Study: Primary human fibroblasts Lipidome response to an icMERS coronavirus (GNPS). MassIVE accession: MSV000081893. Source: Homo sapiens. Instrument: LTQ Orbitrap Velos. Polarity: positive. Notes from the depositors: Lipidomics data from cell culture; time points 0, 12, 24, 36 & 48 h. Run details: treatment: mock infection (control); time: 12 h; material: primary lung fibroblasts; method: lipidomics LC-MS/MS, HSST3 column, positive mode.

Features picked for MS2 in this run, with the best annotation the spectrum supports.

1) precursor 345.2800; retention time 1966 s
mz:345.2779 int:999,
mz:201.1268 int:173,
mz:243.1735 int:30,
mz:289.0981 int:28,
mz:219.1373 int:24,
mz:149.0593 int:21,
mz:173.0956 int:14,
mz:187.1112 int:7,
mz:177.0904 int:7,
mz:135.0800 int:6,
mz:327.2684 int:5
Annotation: Main product ions: 243.1735 C17H23O+, 201.1268 C14H17O+. Composition C23H37O2+; not identified further.

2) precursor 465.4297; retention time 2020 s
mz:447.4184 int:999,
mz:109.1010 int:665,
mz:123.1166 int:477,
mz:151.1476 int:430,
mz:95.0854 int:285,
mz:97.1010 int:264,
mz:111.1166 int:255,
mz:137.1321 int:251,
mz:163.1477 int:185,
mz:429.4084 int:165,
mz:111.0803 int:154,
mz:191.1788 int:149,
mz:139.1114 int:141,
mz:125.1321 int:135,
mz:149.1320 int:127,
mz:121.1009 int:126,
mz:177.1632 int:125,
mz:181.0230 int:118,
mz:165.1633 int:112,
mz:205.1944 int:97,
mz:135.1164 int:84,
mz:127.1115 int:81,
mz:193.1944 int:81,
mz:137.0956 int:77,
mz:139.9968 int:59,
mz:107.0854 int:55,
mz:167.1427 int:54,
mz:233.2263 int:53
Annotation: Assigned ions: 447.4184 C30H55O2+, 109.1010 C8H13+. Composition C30H57O3+; not identified further.

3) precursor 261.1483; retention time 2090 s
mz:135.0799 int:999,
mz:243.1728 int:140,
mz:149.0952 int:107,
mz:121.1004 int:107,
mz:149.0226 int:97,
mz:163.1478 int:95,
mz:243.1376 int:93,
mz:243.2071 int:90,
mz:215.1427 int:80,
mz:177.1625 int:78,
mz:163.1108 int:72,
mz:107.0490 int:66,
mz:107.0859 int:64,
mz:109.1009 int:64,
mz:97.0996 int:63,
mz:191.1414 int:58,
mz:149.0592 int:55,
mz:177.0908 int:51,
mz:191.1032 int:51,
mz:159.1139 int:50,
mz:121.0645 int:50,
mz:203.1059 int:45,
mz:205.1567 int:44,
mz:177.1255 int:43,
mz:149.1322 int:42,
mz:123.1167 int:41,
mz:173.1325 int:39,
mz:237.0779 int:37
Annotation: Composition C16H21O3+; not identified further.

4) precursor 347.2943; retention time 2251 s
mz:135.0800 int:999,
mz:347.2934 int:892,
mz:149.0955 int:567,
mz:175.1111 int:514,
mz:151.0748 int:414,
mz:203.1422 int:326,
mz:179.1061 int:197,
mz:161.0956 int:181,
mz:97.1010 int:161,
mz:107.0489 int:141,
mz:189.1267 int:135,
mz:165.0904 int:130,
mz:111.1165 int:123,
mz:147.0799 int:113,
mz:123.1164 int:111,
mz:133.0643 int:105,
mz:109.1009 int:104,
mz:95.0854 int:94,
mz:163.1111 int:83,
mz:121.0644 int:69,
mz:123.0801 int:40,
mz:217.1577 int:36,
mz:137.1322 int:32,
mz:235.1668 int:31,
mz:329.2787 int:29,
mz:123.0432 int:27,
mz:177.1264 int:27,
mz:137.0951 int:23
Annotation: Composition C23H39O2+; not identified further.

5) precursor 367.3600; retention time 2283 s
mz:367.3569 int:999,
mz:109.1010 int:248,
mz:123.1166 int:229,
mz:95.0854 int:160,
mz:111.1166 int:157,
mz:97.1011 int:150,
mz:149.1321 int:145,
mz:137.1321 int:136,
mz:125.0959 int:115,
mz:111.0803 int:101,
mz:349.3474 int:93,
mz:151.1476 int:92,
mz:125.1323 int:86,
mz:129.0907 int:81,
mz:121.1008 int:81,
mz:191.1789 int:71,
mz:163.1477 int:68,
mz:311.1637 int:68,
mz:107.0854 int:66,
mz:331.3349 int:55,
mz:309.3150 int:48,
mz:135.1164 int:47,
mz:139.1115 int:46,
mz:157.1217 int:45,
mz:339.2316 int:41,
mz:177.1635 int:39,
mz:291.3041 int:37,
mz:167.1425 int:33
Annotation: Fragment formulas: 123.1166 C9H15+, 109.1010 C8H13+. Likely formula C24H46O2 ([M+H]+, ion C24H47O2+).

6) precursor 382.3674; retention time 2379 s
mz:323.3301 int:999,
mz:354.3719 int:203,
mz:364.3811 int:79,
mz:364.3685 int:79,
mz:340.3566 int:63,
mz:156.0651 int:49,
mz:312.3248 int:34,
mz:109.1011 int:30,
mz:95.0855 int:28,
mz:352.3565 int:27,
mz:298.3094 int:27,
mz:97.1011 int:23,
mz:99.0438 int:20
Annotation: Fragments: 354.3719 C23H48NO+, 340.3566 C22H46NO+, 323.3301 C22H43O+. Likely formula C24H47NO2 ([M+H]+, ion C24H48NO2+).

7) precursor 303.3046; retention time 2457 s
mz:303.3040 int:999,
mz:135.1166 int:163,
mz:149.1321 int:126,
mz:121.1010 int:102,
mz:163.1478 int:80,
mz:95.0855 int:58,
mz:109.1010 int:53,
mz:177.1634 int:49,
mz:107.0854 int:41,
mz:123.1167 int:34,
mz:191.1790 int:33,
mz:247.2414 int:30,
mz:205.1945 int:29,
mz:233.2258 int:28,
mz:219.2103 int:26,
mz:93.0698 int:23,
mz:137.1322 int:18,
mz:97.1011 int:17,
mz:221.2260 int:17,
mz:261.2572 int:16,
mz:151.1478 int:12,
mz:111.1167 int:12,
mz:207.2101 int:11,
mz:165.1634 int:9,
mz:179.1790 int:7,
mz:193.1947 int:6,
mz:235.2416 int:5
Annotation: Peaks explained: 163.1478 C12H19+, 149.1321 C11H17+, 135.1166 C10H15+, 121.1010 C9H13+, 109.1010 C8H13+, 95.0855 C7H11+. Composition C22H39+; not identified further.
Ranked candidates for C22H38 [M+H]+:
  CCC=CCC=CCC=CCC=CCCCCCCCCC (in silico) (0.11)
  none of these (0.89)

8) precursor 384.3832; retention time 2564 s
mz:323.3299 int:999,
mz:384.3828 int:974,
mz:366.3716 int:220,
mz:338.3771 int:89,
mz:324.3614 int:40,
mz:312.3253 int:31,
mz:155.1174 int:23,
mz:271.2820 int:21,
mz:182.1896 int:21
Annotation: Likely formula C24H49NO2 ([M+H]+, ion C24H50NO2+).
Ranked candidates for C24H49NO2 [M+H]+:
  NAE 22:0, CCCCCCCCCCCCCCCCCCCCCC(=O)NCCO (0.29)
  none of these (0.71)

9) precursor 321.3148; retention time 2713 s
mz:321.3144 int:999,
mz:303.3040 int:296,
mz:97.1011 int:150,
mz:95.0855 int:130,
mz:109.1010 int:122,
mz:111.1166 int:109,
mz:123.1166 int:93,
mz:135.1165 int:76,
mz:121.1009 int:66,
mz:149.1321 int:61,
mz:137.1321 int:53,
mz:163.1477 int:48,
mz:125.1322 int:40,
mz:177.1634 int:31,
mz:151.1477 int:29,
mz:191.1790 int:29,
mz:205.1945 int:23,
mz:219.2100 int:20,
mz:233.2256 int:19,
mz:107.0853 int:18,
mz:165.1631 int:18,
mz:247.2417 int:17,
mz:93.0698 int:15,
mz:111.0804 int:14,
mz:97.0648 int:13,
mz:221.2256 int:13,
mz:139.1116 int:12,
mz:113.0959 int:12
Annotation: Composition C22H41O+; not identified further. Class: Fatty Acyls.

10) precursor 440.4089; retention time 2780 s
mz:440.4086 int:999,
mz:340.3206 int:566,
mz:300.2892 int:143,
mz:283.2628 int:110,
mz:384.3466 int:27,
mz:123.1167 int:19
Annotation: Main product ions: 340.3206 C21H42NO2+, 300.2892 C18H38NO2+, 283.2628 C18H35O2+. Likely formula C27H53NO3 ([M+H]+, ion C27H54NO3+).
Ranked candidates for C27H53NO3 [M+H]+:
  CCCCCCCCCCCCCCCC(=O)OCCN1C(C)(C)CC(O)CC1(C)C (in silico) (0.20)
  none of these (0.80)

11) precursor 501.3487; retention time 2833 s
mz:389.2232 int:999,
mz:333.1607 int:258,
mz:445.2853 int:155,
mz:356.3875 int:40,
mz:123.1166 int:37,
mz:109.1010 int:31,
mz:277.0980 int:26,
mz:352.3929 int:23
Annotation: Likely formula C31H49O3P ([M+H]+, ion C31H50O3P+). Class: Benzene and substituted derivatives.

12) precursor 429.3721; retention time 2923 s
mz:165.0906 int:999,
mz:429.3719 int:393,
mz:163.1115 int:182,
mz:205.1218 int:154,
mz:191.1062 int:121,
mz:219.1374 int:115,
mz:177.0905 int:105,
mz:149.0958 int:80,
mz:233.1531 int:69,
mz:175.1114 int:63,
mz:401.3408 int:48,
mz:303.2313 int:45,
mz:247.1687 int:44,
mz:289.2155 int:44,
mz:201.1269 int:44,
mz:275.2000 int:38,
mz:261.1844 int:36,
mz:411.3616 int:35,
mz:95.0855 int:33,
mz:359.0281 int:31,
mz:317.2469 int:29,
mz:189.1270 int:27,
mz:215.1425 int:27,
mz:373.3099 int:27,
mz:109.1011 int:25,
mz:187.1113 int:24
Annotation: Fragment formulas: 219.1374 C14H19O2+, 205.1218 C13H17O2+, 191.1062 C12H15O2+, 177.0905 C11H13O2+, 165.0906 C10H13O2+, 163.1115 C11H15O+. Composition C29H49O2+; not identified further. Class: Prenol lipids.

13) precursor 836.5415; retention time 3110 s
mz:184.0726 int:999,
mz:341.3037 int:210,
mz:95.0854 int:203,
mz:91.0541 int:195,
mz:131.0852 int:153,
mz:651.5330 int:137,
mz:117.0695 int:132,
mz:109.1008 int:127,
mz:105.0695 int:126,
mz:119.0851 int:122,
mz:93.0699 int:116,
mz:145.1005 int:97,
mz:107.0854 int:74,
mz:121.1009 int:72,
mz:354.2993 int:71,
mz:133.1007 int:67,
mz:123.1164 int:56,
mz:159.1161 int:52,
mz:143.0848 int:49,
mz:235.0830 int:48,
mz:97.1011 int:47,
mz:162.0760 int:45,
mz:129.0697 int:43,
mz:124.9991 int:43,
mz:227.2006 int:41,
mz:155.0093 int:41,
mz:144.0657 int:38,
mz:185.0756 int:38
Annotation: Likely formula C46H78NO10P ([M+H]+, ion C46H79NO10P+). Class: Glycerophospholipids.

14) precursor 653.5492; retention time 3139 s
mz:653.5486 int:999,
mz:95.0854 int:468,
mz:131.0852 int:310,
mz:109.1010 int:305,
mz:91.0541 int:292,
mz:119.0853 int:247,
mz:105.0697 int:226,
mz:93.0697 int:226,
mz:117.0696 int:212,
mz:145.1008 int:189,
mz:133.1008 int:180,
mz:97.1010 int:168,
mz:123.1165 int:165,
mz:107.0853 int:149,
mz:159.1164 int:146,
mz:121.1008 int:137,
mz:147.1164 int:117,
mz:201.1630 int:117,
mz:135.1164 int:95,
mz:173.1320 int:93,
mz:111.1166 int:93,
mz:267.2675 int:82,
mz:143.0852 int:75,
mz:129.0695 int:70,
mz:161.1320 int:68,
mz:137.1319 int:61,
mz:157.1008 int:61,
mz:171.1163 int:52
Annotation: Composition C43H73O4+; not identified further. Class: Glycerolipids.

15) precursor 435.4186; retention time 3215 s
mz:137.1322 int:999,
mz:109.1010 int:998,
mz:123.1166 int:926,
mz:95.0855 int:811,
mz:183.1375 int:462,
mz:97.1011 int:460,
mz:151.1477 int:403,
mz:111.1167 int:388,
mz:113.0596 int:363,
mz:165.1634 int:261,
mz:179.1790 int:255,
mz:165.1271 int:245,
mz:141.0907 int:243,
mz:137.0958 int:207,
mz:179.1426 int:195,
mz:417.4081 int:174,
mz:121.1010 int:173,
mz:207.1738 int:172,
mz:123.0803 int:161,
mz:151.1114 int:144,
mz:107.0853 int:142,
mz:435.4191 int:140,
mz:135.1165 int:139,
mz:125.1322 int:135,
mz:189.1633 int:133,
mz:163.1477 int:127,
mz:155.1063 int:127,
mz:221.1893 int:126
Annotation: Fragments: 137.1322 C10H17+, 123.1166 C9H15+, 109.1010 C8H13+. Composition C29H55O2+; not identified further.

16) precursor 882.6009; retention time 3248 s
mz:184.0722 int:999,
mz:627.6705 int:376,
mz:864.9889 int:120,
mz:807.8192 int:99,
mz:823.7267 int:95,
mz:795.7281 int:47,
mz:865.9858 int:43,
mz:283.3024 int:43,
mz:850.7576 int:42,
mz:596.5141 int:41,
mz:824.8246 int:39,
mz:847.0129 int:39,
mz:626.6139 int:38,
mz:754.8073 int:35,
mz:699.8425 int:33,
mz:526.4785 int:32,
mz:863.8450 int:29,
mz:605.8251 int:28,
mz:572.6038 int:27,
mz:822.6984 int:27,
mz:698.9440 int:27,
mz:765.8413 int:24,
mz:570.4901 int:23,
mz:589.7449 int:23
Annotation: PC 44:10, C52H84NO8P, [M+H]+; phosphatidylcholine by its class-specific fragments. Sum composition; the individual chains are not resolved.

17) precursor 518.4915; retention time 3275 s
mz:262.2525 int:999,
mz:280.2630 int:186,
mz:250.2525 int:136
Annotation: Likely formula C34H65NO3 ([M+H-H2O]+, ion C34H64NO2+).

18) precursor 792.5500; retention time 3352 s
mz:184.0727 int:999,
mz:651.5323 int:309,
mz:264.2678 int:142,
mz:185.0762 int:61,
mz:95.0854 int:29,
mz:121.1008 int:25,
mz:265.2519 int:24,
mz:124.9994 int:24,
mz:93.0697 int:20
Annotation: Level 4: C45H79NO8P+.

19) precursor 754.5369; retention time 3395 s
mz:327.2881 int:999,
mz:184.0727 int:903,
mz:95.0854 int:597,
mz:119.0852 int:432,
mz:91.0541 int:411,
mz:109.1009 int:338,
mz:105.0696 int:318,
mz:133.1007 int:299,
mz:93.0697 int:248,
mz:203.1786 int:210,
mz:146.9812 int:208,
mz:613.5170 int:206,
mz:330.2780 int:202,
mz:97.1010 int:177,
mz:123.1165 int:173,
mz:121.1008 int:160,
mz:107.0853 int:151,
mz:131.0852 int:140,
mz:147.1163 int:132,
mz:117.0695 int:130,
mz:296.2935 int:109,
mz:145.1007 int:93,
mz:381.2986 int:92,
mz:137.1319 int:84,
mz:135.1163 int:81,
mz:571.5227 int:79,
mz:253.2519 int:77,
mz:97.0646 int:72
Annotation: Composition C42H77NO8P+; not identified further. Class: Glycerophospholipids.

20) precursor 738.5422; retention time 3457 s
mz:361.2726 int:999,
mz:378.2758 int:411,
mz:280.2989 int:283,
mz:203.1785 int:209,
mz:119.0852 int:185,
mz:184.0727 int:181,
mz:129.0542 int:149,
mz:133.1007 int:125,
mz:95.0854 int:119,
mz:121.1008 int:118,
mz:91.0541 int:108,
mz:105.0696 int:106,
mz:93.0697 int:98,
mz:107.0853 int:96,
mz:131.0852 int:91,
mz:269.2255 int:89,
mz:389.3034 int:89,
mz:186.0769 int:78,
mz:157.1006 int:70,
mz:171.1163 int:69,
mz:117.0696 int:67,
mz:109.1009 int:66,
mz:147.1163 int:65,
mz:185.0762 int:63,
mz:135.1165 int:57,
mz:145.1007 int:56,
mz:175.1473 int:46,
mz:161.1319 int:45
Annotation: Composition C42H77NO7P+; not identified further. Class: Glycerophospholipids.

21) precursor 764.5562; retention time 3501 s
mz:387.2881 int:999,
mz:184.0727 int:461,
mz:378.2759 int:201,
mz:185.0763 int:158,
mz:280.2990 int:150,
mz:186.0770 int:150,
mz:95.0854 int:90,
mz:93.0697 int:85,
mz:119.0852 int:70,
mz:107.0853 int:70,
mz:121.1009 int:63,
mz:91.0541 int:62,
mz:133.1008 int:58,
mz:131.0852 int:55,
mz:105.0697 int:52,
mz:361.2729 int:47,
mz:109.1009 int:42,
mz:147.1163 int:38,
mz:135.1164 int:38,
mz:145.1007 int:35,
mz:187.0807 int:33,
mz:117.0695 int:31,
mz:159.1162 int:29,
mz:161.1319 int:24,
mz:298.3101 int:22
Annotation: Composition C44H79NO7P+; not identified further. Class: Glycerophospholipids.

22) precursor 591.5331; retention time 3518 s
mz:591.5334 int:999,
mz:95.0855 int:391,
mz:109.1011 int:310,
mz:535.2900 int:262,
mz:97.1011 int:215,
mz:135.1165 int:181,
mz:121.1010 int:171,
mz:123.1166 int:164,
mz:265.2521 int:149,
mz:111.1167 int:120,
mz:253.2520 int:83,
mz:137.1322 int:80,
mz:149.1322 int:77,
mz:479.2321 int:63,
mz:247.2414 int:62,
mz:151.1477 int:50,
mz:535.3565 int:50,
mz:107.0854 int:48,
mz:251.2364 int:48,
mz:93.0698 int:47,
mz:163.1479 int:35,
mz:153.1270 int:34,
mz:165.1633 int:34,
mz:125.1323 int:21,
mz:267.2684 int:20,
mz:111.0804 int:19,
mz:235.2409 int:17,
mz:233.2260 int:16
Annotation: Likely formula C38H72O5 ([M+H-H2O]+, ion C38H71O4+). Class: Glycerolipids.
